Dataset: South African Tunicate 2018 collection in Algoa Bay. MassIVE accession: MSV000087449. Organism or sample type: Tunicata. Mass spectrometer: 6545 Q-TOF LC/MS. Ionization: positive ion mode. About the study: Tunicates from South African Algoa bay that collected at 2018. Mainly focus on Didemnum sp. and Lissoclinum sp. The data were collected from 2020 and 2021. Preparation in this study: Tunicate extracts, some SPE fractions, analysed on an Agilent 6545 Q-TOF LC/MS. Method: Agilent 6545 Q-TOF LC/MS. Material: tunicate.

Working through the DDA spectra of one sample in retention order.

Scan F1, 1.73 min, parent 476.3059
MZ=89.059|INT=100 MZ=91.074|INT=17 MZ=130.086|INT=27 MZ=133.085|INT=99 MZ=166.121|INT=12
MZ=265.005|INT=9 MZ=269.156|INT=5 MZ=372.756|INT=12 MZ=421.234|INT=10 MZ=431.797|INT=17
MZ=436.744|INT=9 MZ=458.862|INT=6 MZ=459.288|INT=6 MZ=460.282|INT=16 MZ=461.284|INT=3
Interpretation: Composition C20H46NO11+; not identified further. Confidence 0.95.
Peak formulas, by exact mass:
133.085 = C6H13O3+
89.059 = C4H9O2+

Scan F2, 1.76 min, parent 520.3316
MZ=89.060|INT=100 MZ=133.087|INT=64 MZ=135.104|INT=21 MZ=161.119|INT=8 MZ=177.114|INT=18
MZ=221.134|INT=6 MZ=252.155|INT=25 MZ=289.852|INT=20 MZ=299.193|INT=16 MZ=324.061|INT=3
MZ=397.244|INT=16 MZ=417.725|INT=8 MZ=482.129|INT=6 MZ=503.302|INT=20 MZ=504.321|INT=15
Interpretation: Composition C22H50NO12+; not identified further. Class: Organooxygen compounds. Confidence 0.93.
Peak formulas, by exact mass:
133.087 = C6H13O3+
89.060 = C4H9O2+

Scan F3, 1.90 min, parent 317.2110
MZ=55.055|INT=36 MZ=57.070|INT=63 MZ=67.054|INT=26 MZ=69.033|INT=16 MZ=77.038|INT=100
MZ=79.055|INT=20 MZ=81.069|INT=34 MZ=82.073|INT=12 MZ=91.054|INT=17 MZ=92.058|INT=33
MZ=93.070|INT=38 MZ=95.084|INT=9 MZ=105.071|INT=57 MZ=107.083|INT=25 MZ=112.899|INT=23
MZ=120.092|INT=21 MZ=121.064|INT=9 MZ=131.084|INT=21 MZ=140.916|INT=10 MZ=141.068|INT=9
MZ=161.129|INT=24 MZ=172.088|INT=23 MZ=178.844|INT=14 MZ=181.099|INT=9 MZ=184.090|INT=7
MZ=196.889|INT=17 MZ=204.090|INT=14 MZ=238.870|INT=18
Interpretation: Composition C20H29O3+; not identified further. Confidence 0.92.
Peak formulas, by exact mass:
172.088 = C12H12O+•
121.064 = C8H9O+
105.071 = C8H9+
93.070 = C7H9+
91.054 = C7H7+
81.069 = C6H9+
79.055 = C6H7+
77.038 = C6H5+
69.033 = C4H5O+
67.054 = C5H7+
57.070 = C4H9+
55.055 = C4H7+
